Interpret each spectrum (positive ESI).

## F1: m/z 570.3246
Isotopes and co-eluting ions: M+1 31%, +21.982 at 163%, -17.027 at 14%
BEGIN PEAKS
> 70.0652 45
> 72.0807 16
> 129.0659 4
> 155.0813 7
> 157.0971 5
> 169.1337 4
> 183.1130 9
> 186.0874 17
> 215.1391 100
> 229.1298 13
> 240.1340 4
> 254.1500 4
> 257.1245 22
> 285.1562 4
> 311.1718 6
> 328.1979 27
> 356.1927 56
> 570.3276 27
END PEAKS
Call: C25H44N7O8+; most likely C25H43N7O8 as [M+H]+. No structure assigned. Estimated probability 0.93. Eluted at 387 s. Collision energy 30.
Candidates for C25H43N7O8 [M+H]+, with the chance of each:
  CC(N)C(=O)NCC(=O)NCC(=O)NC(C)C(=O)NC(C(=O)N1CCCC1C(=O)NC(C(=O)O)C(C)C)C(C)C (in silico): 0.07
  CC(NC(=O)CN)C(=O)NCC(=O)NC(C)C(=O)NC(C(=O)N1CCCC1C(=O)NC(C(=O)O)C(C)C)C(C)C (in silico): 0.03
  none of these: 0.90
Annotated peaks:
  570.3276 precursor
  356.1927 C15H26N5O5+
  328.1979 C14H26N5O4+
  311.1718 C14H23N4O4+
  285.1562 C12H21N4O4+
  257.1245 C10H17N4O4+
  254.1500 C12H20N3O3+
  240.1340 C11H18N3O3+
  229.1298 C9H17N4O3+
  215.1391 C10H19N2O3+
  186.0874 C7H12N3O3+
  183.1130 C9H15N2O2+
  157.0971 C7H13N2O2+
  155.0813 C7H11N2O2+
  129.0659 C5H9N2O2+
  72.0807 C4H10N+
  70.0652 C4H8N+

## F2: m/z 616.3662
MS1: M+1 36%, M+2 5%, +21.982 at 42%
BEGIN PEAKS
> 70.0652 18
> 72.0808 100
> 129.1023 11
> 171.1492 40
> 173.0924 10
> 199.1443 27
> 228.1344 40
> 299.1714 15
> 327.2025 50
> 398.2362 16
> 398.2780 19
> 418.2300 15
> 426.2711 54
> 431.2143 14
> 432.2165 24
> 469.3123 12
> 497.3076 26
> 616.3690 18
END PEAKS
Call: C27H50N7O9+; most likely C27H49N7O9 as [M+H]+. No structure assigned. Estimated probability 0.94. Eluted at 399 s. Collision energy 30.
Candidates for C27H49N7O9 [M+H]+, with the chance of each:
  CC(NC(=O)C(NC(=O)CNC(=O)C(C)NC(=O)C(NC(=O)C(N)C(C)C)C(C)C)C(C)C)C(=O)NC(C(=O)O)C(C)O (in silico): 0.11
  none of these: 0.89
Annotated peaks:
  616.3690 precursor
  497.3076 C23H41N6O6+ (loss of C4H9NO3)
  431.2143 C18H31N4O8+ (loss of C9H19N3O)
  418.2300 C17H32N5O7+ (loss of C10H18N2O2)
  398.2780 C21H38N2O5+•
  398.2362 C13H32N7O7+
  299.1714 C13H23N4O4+
  228.1344 C10H18N3O3+
  199.1443 C10H19N2O2+
  173.0924 C7H13N2O3+
  171.1492 C9H19N2O+
  129.1023 C6H13N2O+
  72.0808 C4H10N+
  70.0652 C4H8N+

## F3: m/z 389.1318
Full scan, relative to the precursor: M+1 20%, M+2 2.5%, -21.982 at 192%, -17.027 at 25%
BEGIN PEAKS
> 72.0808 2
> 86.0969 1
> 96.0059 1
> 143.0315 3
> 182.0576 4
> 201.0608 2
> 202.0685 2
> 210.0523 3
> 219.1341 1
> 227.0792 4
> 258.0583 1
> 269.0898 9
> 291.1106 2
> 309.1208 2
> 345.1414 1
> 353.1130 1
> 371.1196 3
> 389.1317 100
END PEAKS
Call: C17H22N2NaO7+; most likely C17H22N2O7 as [M+Na]+. No structure assigned. Estimated probability 1.00. Eluted at 383 s. Collision energy 30.
Candidates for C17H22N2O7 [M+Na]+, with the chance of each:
  O=CC(NC(Cc1c[nH]c2ccccc12)C(=O)O)C(O)C(O)C(O)CO (in silico): 0.13
  O=C(O)C(CC1=C2C=CC=CC2N=C1)NCC1(O)OCC(O)C(O)C1O: 0.10
  none of these: 0.77
Annotated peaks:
  389.1317 precursor
  345.1414 C16H22N2NaO5+ (loss of CO2)
  309.1208 C16H18N2NaO3+ (loss of CH4O4)
  269.0898 C13H14N2NaO3+ (loss of C4H8O4)
  258.0583 C8H13NNaO7+ (loss of C9H9N)
  227.0792 C11H12N2NaO2+ (loss of C6H10O5)
  219.1341 C9H19N2O4+ (loss of C8H3NaO3)
  210.0523 C11H9NNaO2+ (loss of C6H13NO5)
  202.0685 C6H13NNaO5+ (loss of C11H9NO2)
  182.0576 C10H9NNaO+
  143.0315 C4H8NaO4+
  96.0059 C2H3NNaO2+
  86.0969 C5H12N+
  72.0808 C4H10N+

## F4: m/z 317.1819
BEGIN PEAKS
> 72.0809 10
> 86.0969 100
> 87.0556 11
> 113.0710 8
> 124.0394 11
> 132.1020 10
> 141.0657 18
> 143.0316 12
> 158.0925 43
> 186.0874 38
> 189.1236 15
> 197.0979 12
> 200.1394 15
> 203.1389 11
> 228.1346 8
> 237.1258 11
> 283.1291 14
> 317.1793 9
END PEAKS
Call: C13H25N4O5+; most likely C13H24N4O5 as [M+H]+. No structure assigned. Likely class: Polypeptides. Estimated probability 0.93. Eluted at 389 s. Collision energy 30.
Candidates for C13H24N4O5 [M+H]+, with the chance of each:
  Asn-Ala-Leu, CC(C)CC(NC(=O)C(C)NC(=O)C(N)CC(N)=O)C(=O)O: 0.18
  Asn-Ala-Ile, CCC(C)C(NC(=O)C(C)NC(=O)C(N)CC(N)=O)C(=O)O: 0.11
  none of these: 0.71
Annotated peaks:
  317.1793 precursor
  228.1346 C10H18N3O3+ (loss of C3H7NO2)
  203.1389 C9H19N2O3+ (loss of C4H6N2O2)
  200.1394 C9H18N3O2+ (loss of C4H7NO3)
  189.1236 C8H17N2O3+ (loss of C5H8N2O2)
  186.0874 C7H12N3O3+ (loss of C6H13NO2)
  158.0925 C6H12N3O2+ (loss of C7H13NO3)
  141.0657 C6H9N2O2+ (loss of C7H16N2O3)
  132.1020 C6H14NO2+ (loss of C7H11N3O3)
  124.0394 C6H6NO2+ (loss of C7H19N3O3)
  113.0710 C5H9N2O+
  87.0556 C3H7N2O+
  86.0969 C5H12N+
  72.0809 C4H10N+

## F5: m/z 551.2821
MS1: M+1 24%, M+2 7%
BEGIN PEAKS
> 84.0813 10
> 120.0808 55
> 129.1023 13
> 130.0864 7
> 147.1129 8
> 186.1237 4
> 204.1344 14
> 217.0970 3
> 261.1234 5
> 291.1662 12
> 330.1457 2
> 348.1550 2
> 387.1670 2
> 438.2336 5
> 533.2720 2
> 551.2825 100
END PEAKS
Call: C25H39N6O8+; most likely C25H38N6O8 as [M+H]+. No structure assigned. Estimated probability 0.97. Eluted at 401 s. Collision energy 30.
Candidates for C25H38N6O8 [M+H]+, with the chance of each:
  CC(=O)NC(C)C(=O)NC(Cc1ccccc1)C(=O)NC(CO)C(=O)NCC(=O)NC(CCCCN)C(=O)O (in silico): 0.21
  none of these: 0.79
Annotated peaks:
  551.2825 precursor
  291.1662 C11H23N4O5+
  261.1234 C14H17N2O3+
  217.0970 C12H13N2O2+
  204.1344 C8H18N3O3+
  186.1237 C8H16N3O2+
  147.1129 C6H15N2O2+
  130.0864 C6H12NO2+
  129.1023 C6H13N2O+
  120.0808 C8H10N+
  84.0813 C5H10N+

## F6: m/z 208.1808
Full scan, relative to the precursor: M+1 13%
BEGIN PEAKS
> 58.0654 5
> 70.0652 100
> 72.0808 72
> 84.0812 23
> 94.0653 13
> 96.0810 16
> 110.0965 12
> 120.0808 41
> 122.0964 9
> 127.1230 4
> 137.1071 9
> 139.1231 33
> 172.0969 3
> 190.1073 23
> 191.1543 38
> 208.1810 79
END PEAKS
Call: Composition C12H22N3+; not identified further. Estimated probability 0.99. Eluted at 393 s. Collision energy 30.
Annotated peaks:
  208.1810 precursor
  191.1543 C12H19N2+ (loss of NH3)
  139.1231 C8H15N2+ (loss of C4H7N)
  137.1071 C8H13N2+ (loss of C4H9N)
  127.1230 C7H15N2+ (loss of C5H7N)
  122.0964 C8H12N+ (loss of C4H10N2)
  120.0808 C8H10N+ (loss of C4H12N2)
  110.0965 C7H12N+ (loss of C5H10N2)
  96.0810 C6H10N+ (loss of C6H12N2)
  94.0653 C6H8N+ (loss of C6H14N2)
  84.0812 C5H10N+ (loss of C7H12N2)
  72.0808 C4H10N+ (loss of C8H12N2)
  70.0652 C4H8N+ (loss of C8H14N2)
  58.0654 C3H8N+ (loss of C9H14N2)

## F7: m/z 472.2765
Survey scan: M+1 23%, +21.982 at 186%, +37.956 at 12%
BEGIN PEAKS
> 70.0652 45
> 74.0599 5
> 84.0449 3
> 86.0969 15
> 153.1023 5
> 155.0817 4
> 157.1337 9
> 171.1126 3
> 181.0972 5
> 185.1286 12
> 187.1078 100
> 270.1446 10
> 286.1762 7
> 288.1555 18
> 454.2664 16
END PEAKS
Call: C21H38N5O7+; most likely C21H37N5O7 as [M+H]+. No structure assigned. Estimated probability 0.98. Eluted at 391 s. Collision energy 30.
Annotated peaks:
  454.2664 C21H36N5O6+ (loss of H2O)
  288.1555 C12H22N3O5+ (loss of C9H16N2O2)
  286.1762 C13H24N3O4+ (loss of C8H14N2O3)
  270.1446 C12H20N3O4+
  187.1078 C8H15N2O3+
  185.1286 C9H17N2O2+
  181.0972 C9H13N2O2+
  157.1337 C8H17N2O+
  153.1023 C8H13N2O+
  86.0969 C5H12N+
  74.0599 C3H8NO+
  70.0652 C4H8N+

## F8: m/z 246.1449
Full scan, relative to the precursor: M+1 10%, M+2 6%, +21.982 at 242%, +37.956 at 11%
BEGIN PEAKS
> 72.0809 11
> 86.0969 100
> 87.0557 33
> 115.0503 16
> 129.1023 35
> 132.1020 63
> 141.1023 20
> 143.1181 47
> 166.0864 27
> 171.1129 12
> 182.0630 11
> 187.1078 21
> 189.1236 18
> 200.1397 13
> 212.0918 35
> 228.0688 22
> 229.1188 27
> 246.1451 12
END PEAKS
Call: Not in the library, but it fragments like aspartylleucine (CC(C)CC(NC(=O)C(N)CC(=O)O)C(=O)O) offset by -0.9840 = +HN -O. That gives C10H19N3O4 ([M+H]+). The formula is firmer than the structure. Eluted at 387 s. Collision energy 30.
Annotated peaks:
  246.1451 precursor
  229.1188 C10H17N2O4+ (loss of NH3)
  200.1397 C9H18N3O2+ (loss of CH2O2)
  189.1236 C8H17N2O3+ (loss of C2H3NO)
  187.1078 C8H15N2O3+ (loss of C2H5NO)
  166.0864 C9H12NO2+ (loss of CH8N2O2)
  143.1181 C7H15N2O+ (loss of C3H5NO3)
  141.1023 C7H13N2O+ (loss of C3H7NO3)
  132.1020 C6H14NO2+ (loss of C4H6N2O2)
  129.1023 C6H13N2O+ (loss of C4H7NO3)
  115.0503 C4H7N2O2+ (loss of C6H13NO2)
  87.0557 C3H7N2O+ (loss of C7H13NO3)
  86.0969 C5H12N+ (loss of C5H8N2O4)
  72.0809 C4H10N+ (loss of C6H10N2O4)

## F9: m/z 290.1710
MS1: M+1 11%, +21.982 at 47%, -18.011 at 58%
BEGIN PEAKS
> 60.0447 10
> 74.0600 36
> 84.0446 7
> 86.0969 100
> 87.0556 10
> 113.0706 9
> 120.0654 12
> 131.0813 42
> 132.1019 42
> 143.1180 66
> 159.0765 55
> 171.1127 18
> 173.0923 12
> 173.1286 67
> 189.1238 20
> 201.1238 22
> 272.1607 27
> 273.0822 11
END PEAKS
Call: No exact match. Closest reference: Ser-Ile, CCC(C)C(NC(=O)C(N)CO)C(=O)O ([M+H]+ 219.1339), shifted by +71.0371 (+C3H5NO). Likely C12H23N3O5, observed as [M+H]+. Treat the relationship as a lead only. Eluted at 382 s. Collision energy 30.
Annotated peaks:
  272.1607 C12H22N3O4+ (loss of H2O)
  201.1238 C9H17N2O3+ (loss of C3H7NO2)
  189.1238 C8H17N2O3+ (loss of C4H7NO2)
  173.1286 C8H17N2O2+ (loss of C4H7NO3)
  173.0923 C7H13N2O3+ (loss of C5H11NO2)
  171.1127 C8H15N2O2+ (loss of C4H9NO3)
  159.0765 C6H11N2O3+ (loss of C6H13NO2)
  143.1180 C7H15N2O+ (loss of C5H9NO4)
  132.1019 C6H14NO2+ (loss of C6H10N2O3)
  131.0813 C5H11N2O2+ (loss of C7H13NO3)
  120.0654 C4H10NO3+ (loss of C8H14N2O2)
  87.0556 C3H7N2O+
  86.0969 C5H12N+
  84.0446 C4H6NO+
  74.0600 C3H8NO+
  60.0447 C2H6NO+

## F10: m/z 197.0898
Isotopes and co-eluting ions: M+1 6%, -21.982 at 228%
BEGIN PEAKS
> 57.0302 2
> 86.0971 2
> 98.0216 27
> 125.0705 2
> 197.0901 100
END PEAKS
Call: Composition C7H14N2NaO3+; not identified further. Estimated probability 0.98. Eluted at 400 s. Collision energy 30.
Annotated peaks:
  197.0901 precursor
  125.0705 C6H9N2O+ (loss of CH5NaO2)
  98.0216 C2H5NNaO2+ (loss of C5H9NO)
  86.0971 C5H12N+ (loss of C2H2NNaO3)

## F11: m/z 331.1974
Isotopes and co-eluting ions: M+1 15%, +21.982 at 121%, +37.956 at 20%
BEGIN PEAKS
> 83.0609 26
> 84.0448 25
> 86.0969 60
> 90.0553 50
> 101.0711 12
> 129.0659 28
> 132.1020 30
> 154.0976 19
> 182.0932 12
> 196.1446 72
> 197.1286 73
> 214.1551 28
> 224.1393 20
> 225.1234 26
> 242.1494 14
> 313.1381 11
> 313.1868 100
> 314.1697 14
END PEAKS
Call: C14H27N4O5+; most likely C14H26N4O5 as [M+H]+. No structure assigned. Estimated probability 0.97. Eluted at 386 s. Collision energy 30.
Candidates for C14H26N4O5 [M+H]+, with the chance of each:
  Gln-Leu-Ala, CC(C)CC(NC(=O)C(N)CCC(N)=O)C(=O)NC(C)C(=O)O: 0.19
  none of these: 0.81
Annotated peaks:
  313.1868 C14H25N4O4+ (loss of H2O)
  242.1494 C11H20N3O3+ (loss of C3H7NO2)
  225.1234 C11H17N2O3+ (loss of C3H10N2O2)
  224.1393 C11H18N3O2+ (loss of C3H9NO3)
  214.1551 C10H20N3O2+ (loss of C4H7NO3)
  197.1286 C10H17N2O2+ (loss of C4H10N2O3)
  196.1446 C10H18N3O+ (loss of C4H9NO4)
  182.0932 C8H12N3O2+ (loss of C6H15NO3)
  154.0976 C7H12N3O+ (loss of C7H15NO4)
  132.1020 C6H14NO2+ (loss of C8H13N3O3)
  129.0659 C5H9N2O2+
  101.0711 C4H9N2O+
  90.0553 C3H8NO2+
  86.0969 C5H12N+
  84.0448 C4H6NO+
  83.0609 C4H7N2+

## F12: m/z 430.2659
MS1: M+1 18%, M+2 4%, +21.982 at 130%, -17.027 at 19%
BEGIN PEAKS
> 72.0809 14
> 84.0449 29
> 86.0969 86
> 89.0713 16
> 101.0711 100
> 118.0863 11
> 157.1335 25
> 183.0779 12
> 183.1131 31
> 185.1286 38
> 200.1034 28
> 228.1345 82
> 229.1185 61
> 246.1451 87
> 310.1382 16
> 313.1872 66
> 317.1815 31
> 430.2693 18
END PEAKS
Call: C19H36N5O6+; most likely C19H35N5O6 as [M+H]+. No structure assigned. Estimated probability 1.00. Eluted at 393 s. Collision energy 30.
Candidates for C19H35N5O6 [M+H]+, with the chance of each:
  CCC(C)C(N)C(=O)NC(C)C(=O)NC(CCC(N)=O)C(=O)NC(C(=O)O)C(C)C (in silico): 0.20
  none of these: 0.80
Annotated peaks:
  430.2693 precursor
  317.1815 C13H25N4O5+ (loss of C6H11NO)
  313.1872 C14H25N4O4+ (loss of C5H11NO2)
  246.1451 C10H20N3O4+ (loss of C9H16N2O2)
  229.1185 C10H17N2O4+
  228.1345 C10H18N3O3+
  200.1034 C8H14N3O3+
  185.1286 C9H17N2O2+
  183.1131 C9H15N2O2+
  157.1335 C8H17N2O+
  118.0863 C5H12NO2+
  101.0711 C4H9N2O+
  89.0713 C3H9N2O+
  86.0969 C5H12N+
  84.0449 C4H6NO+
  72.0809 C4H10N+

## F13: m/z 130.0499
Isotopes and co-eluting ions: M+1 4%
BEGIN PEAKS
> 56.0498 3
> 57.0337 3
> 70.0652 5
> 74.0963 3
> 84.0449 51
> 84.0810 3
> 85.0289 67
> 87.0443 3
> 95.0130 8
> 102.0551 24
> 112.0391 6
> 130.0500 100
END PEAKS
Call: Composition C5H8NO3+; not identified further. May be an in-source fragment. Estimated probability 0.99. Eluted at 402 s. Collision energy 30.
Annotated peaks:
  130.0500 precursor
  112.0391 C5H6NO2+ (loss of H2O)
  102.0551 C4H8NO2+ (loss of CO)
  95.0130 C5H3O2+ (loss of H2O + NH3)
  87.0443 C4H7O2+ (loss of HNCO)
  85.0289 C4H5O2+ (loss of CH3NO)
  84.0449 C4H6NO+ (loss of CH2O2)
  57.0337 C3H5O+ (loss of C2H3NO2)
  56.0498 C3H6N+ (loss of C2H2O3)

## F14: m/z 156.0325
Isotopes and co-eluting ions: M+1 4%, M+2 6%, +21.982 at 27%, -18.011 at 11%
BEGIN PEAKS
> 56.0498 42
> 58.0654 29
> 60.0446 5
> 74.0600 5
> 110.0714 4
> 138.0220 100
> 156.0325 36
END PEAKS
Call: Neutral formula C3H9NO4S ([M+H]+); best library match Cysteinolic acid, SMILES S(=O)(=O)(O)CC(N)CO. Eluted at 393 s. Collision energy 30.
Annotated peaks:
  156.0325 precursor
  138.0220 C3H8NO3S+ (loss of H2O)
  74.0600 C3H8NO+ (loss of H2O3S)
  60.0446 C2H6NO+ (loss of CH4O3S)
  58.0654 C3H8N+ (loss of H2O4S)
  56.0498 C3H6N+ (loss of H4O4S)

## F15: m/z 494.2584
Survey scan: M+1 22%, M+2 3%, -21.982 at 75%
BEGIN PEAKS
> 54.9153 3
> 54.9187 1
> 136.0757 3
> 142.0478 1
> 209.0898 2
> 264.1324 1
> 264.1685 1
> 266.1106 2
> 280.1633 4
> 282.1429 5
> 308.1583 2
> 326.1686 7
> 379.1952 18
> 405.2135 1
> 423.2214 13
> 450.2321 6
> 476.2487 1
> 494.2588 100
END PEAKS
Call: C21H37N5NaO7+; most likely C21H37N5O7 as [M+Na]+. No structure assigned. Likely class: Polypeptides. Estimated probability 0.99. Eluted at 395 s. Collision energy 30.
Annotated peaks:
  494.2588 precursor
  476.2487 C21H35N5NaO6+ (loss of H2O)
  450.2321 C19H33N5NaO6+ (loss of C2H4O)
  423.2214 C18H32N4NaO6+ (loss of C3H5NO)
  405.2135 C20H29N4O5+ (loss of CH8NNaO2)
  379.1952 C16H28N4NaO5+ (loss of C5H9NO2)
  326.1686 C13H25N3NaO5+ (loss of C8H12N2O2)
  308.1583 C13H23N3NaO4+ (loss of C8H14N2O3)
  282.1429 C11H21N3NaO4+
  280.1633 C12H23N3NaO3+
  264.1685 C12H23N3NaO2+
  264.1324 C11H19N3NaO3+
  209.0898 C8H14N2NaO3+
  142.0478 C4H9NNaO3+
  136.0757 C8H10NO+

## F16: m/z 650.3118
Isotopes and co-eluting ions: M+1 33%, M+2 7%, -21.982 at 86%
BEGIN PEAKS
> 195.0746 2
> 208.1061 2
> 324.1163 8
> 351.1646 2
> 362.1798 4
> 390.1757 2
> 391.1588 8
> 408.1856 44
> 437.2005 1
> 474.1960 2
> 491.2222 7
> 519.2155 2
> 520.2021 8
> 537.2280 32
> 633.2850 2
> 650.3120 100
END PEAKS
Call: C27H45N7NaO10+; most likely C27H45N7O10 as [M+Na]+. No structure assigned. Estimated probability 0.94. Eluted at 390 s. Collision energy 30.
Annotated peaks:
  650.3120 precursor
  633.2850 C27H42N6NaO10+ (loss of NH3)
  537.2280 C21H34N6NaO9+ (loss of C6H11NO)
  520.2021 C21H31N5NaO9+ (loss of C6H14N2O)
  491.2222 C20H32N6NaO7+ (loss of C7H13NO3)
  324.1163 C12H19N3NaO6+
  208.1061 C8H15N3NaO2+

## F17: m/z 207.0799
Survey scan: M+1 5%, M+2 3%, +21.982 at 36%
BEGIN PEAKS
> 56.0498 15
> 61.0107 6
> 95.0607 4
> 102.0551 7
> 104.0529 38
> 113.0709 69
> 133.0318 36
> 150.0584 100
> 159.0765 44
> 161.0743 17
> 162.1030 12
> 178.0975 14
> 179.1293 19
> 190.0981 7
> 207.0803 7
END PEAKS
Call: Tentative: Glycyl-dl-methionine (C7H14N2O3S, [M+H]+), OC(=O)C(CCSC)NC(=O)CN, or a close isomer. Eluted at 400 s. Collision energy 30.
Annotated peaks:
  207.0803 precursor
  161.0743 C6H13N2OS+ (loss of CH2O2)
  159.0765 C6H11N2O3+ (loss of CH4S)
  150.0584 C5H12NO2S+ (loss of C2H3NO)
  133.0318 C5H9O2S+ (loss of C2H6N2O)
  113.0709 C5H9N2O+ (loss of C2H6O2S)
  104.0529 C4H10NS+ (loss of C3H5NO3)
  102.0551 C4H8NO2+ (loss of C3H7NOS)
  95.0607 C5H7N2+ (loss of C2H8O3S)
  61.0107 C2H5S+ (loss of C5H10N2O3)
  56.0498 C3H6N+ (loss of C4H9NO3S)

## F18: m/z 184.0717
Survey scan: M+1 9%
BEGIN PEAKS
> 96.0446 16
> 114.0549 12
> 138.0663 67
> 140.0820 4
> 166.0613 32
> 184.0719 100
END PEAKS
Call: C7H10N3O3+; most likely C7H9N3O3 as [M+H]+. No structure assigned. Estimated probability 0.96. Eluted at 399 s. Collision energy 30.
Annotated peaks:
  184.0719 precursor
  166.0613 C7H8N3O2+ (loss of H2O)
  140.0820 C6H10N3O+ (loss of CO2)
  138.0663 C6H8N3O+ (loss of CH2O2)
  114.0549 C5H8NO2+ (loss of C2H2N2O)
  96.0446 C5H6NO+ (loss of C2H4N2O2)

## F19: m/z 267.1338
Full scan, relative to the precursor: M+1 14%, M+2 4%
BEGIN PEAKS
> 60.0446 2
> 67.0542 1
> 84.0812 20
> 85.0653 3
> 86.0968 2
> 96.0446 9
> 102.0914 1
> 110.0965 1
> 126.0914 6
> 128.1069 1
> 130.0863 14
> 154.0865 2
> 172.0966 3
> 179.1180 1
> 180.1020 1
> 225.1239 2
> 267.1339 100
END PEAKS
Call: C13H19N2O4+; most likely C13H18N2O4 as [M+H]+. No structure assigned. Estimated probability 0.73. Eluted at 393 s. Collision energy 30.
Candidates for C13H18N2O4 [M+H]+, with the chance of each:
  CC(=O)NC(CCCCn1ccc(=O)cc1)C(=O)O (in silico): 0.12
  CC(=O)NC(CCCC[n+]1cccc(O)c1)C(=O)[O-] (in silico): 0.03
  none of these: 0.85
Annotated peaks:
  267.1339 precursor
  225.1239 C11H17N2O3+ (loss of C2H2O)
  172.0966 C8H14NO3+ (loss of C5H5NO)
  154.0865 C8H12NO2+ (loss of C5H7NO2)
  130.0863 C6H12NO2+ (loss of C7H7NO2)
  126.0914 C7H12NO+ (loss of C6H7NO3)
  110.0965 C7H12N+ (loss of C6H7NO4)
  102.0914 C5H12NO+ (loss of C8H7NO3)
  96.0446 C5H6NO+ (loss of C8H13NO3)
  86.0968 C5H12N+ (loss of C8H7NO4)
  85.0653 C5H9O+ (loss of C8H10N2O3)
  84.0812 C5H10N+ (loss of C8H9NO4)
  60.0446 C2H6NO+

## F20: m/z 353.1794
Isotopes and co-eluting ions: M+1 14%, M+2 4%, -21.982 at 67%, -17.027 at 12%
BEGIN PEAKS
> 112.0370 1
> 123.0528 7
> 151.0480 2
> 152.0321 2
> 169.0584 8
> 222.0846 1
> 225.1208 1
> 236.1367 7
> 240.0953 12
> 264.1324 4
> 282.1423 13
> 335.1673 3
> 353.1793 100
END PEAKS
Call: C14H26N4NaO5+; most likely C14H26N4O5 as [M+Na]+. No structure assigned. Estimated probability 0.99. Eluted at 385 s. Collision energy 30.
Annotated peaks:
  353.1793 precursor
  282.1423 C11H21N3NaO4+ (loss of C3H5NO)
  264.1324 C11H19N3NaO3+ (loss of C3H7NO2)
  240.0953 C8H15N3NaO4+ (loss of C6H11NO)
  236.1367 C10H19N3NaO2+ (loss of C4H7NO3)
  225.1208 C9H18N2NaO3+ (loss of C5H8N2O2)
  222.0846 C8H13N3NaO3+ (loss of C6H13NO2)
  169.0584 C5H10N2NaO3+ (loss of C9H16N2O2)
  152.0321 C5H7NNaO3+
  151.0480 C5H8N2NaO2+
  123.0528 C4H8N2NaO+
  112.0370 C3H7NNaO2+

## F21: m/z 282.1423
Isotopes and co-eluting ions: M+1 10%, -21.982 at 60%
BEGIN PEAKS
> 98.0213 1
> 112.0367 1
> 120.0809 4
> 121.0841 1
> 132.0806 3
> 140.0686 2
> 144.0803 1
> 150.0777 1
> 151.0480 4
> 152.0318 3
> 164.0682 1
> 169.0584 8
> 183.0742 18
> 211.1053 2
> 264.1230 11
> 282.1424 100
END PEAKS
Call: C11H21N3NaO4+; most likely C11H21N3O4 as [M+Na]+. No structure assigned. Another ion of the same compound would help confirm this. Estimated probability 0.93. Eluted at 386 s. Collision energy 30.
Annotated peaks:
  282.1424 precursor
  211.1053 C8H16N2NaO3+ (loss of C3H5NO)
  183.0742 C6H12N2NaO3+ (loss of C5H9NO)
  169.0584 C5H10N2NaO3+ (loss of C6H11NO)
  152.0318 C5H7NNaO3+ (loss of C6H14N2O)
  151.0480 C5H8N2NaO2+ (loss of C6H13NO2)
  140.0686 C5H11NNaO2+ (loss of C6H10N2O2)
  132.0806 C9H10N+ (loss of C2H11N2NaO4)
  120.0809 C8H10N+ (loss of C3H11N2NaO4)

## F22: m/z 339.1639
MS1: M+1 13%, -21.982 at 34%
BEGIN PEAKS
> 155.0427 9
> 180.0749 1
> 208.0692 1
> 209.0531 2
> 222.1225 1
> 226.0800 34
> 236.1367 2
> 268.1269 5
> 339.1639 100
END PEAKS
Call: C13H24N4NaO5+; most likely C13H24N4O5 as [M+Na]+. No structure assigned. Likely class: Polypeptides. Estimated probability 0.99. Eluted at 387 s. Collision energy 30.
Annotated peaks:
  339.1639 precursor
  268.1269 C10H19N3NaO4+ (loss of C3H5NO)
  236.1367 C10H19N3NaO2+ (loss of C3H5NO3)
  226.0800 C7H13N3NaO4+ (loss of C6H11NO)
  209.0531 C7H10N2NaO4+ (loss of C6H14N2O)
  208.0692 C7H11N3NaO3+ (loss of C6H13NO2)
  155.0427 C4H8N2NaO3+ (loss of C9H16N2O2)

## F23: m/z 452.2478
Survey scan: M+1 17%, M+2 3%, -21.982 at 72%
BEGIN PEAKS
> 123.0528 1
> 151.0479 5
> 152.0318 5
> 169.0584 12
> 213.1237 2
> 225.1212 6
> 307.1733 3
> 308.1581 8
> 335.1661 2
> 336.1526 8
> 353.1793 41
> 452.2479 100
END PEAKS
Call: C19H35N5NaO6+; most likely C19H35N5O6 as [M+Na]+. No structure assigned. Estimated probability 0.97. Eluted at 392 s. Collision energy 30.
Annotated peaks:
  452.2479 precursor
  353.1793 C14H26N4NaO5+ (loss of C5H9NO)
  336.1526 C14H23N3NaO5+ (loss of C5H12N2O)
  308.1581 C13H23N3NaO4+ (loss of C6H12N2O2)
  225.1212 C9H18N2NaO3+
  213.1237 C10H17N2O3+
  169.0584 C5H10N2NaO3+
  152.0318 C5H7NNaO3+
  151.0479 C5H8N2NaO2+

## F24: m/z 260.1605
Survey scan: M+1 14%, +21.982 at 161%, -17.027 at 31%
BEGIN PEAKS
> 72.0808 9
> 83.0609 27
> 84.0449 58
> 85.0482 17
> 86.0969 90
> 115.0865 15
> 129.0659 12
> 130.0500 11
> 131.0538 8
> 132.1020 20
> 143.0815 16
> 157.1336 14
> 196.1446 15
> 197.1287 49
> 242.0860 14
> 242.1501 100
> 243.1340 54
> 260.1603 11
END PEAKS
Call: C11H22N3O4+; most likely C11H21N3O4 as [M+H]+. No structure assigned. Likely class: Carboxylic acids and derivatives. Estimated probability 0.96. Eluted at 384 s. Collision energy 30.
Candidates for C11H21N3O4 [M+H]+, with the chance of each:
  Gln-Ile, CCC(C)C(NC(=O)C(N)CCC(N)=O)C(=O)O: 0.10
  Gln-Leu, CC(C)CC(NC(=O)C(N)CCC(N)=O)C(=O)O: 0.06
  none of these: 0.84
Annotated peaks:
  260.1603 precursor
  243.1340 C11H19N2O4+ (loss of NH3)
  242.1501 C11H20N3O3+ (loss of H2O)
  197.1287 C10H17N2O2+ (loss of CH5NO2)
  196.1446 C10H18N3O+ (loss of CH2O2 + H2O)
  157.1336 C8H17N2O+ (loss of C3H5NO3)
  143.0815 C6H11N2O2+ (loss of C5H11NO2)
  132.1020 C6H14NO2+ (loss of C5H8N2O2)
  130.0500 C5H8NO3+ (loss of C6H14N2O)
  129.0659 C5H9N2O2+ (loss of C6H13NO2)
  115.0865 C5H11N2O+ (loss of C6H11NO3)
  86.0969 C5H12N+ (loss of C6H10N2O4)
  84.0449 C4H6NO+ (loss of C7H16N2O3)
  83.0609 C4H7N2+ (loss of C7H15NO4)
  72.0808 C4H10N+ (loss of C7H12N2O4)

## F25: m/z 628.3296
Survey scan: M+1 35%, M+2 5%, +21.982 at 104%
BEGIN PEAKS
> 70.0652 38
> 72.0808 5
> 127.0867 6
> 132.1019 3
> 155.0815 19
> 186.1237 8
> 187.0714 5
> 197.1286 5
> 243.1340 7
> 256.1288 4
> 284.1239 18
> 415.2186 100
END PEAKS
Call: C27H46N7O10+; most likely C27H45N7O10 as [M+H]+. No structure assigned. Estimated probability 0.93. Eluted at 390 s. Collision energy 30.
Annotated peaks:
  415.2186 C18H31N4O7+
  284.1239 C12H18N3O5+
  243.1340 C11H19N2O4+
  197.1286 C10H17N2O2+
  187.0714 C7H11N2O4+
  186.1237 C8H16N3O2+
  155.0815 C7H11N2O2+
  127.0867 C6H11N2O+
  72.0808 C4H10N+
  70.0652 C4H8N+

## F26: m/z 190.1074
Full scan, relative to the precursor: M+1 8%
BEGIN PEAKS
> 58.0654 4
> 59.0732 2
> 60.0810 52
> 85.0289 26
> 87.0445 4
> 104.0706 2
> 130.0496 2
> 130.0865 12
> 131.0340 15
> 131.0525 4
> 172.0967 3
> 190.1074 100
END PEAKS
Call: Composition C8H16NO4+; not identified further. Estimated probability 1.00. Eluted at 397 s. Collision energy 30.
Annotated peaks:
  190.1074 precursor
  172.0967 C8H14NO3+ (loss of H2O)
  131.0340 C5H7O4+ (loss of C3H9N)
  130.0865 C6H12NO2+ (loss of C2H4O2)
  87.0445 C4H7O2+ (loss of C4H9NO2)
  85.0289 C4H5O2+ (loss of C4H11NO2)
  60.0810 C3H10N+ (loss of C5H6O4)
  58.0654 C3H8N+ (loss of C5H8O4)

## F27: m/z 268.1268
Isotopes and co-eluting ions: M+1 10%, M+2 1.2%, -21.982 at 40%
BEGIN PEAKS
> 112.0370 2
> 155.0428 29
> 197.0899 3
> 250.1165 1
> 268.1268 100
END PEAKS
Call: C10H19N3NaO4+; most likely C10H19N3O4 as [M+Na]+. No structure assigned. Estimated probability 0.95. Eluted at 386 s. Collision energy 30.
Annotated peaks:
  268.1268 precursor
  197.0899 C7H14N2NaO3+ (loss of C3H5NO)
  155.0428 C4H8N2NaO3+ (loss of C6H11NO)
  112.0370 C3H7NNaO2+ (loss of C7H12N2O2)

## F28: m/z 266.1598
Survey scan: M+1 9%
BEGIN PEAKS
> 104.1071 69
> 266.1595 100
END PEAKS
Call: C11H24NO6+; most likely C11H24NO6 as [M]+. No structure assigned. Estimated probability 0.94. Eluted at 384 s. Collision energy 30.
Candidates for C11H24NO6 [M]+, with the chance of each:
  C[N+](C)(C)CCOC1OC(CO)C(O)C(O)C1O: 0.47
  none of these: 0.53
Annotated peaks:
  266.1595 precursor
  104.1071 C5H14NO+ (loss of C6H10O5)

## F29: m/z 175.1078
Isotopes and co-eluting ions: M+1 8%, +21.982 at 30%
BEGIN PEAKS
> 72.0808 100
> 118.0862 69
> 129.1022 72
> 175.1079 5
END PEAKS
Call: Neutral formula C7H14N2O3 ([M+H]+); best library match Gly-Val, SMILES CC(C)C(N=C(O)CN)C(=O)O. Alternative with the same formula: CC(CC(N)=O)NC(C)C(=O)O. Eluted at 401 s. Collision energy 30.
Annotated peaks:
  175.1079 precursor
  129.1022 C6H13N2O+ (loss of CH2O2)
  118.0862 C5H12NO2+ (loss of C2H3NO)
  72.0808 C4H10N+ (loss of C3H5NO3)

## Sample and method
MS platform: Thermo Q Exactive HF hybrid Orbitrap
Run type: pooled QC
This injection: material: Feces; chromatography: HILIC; XBridge BEH Amide (100 x 2.1mm,2.5um)
Project: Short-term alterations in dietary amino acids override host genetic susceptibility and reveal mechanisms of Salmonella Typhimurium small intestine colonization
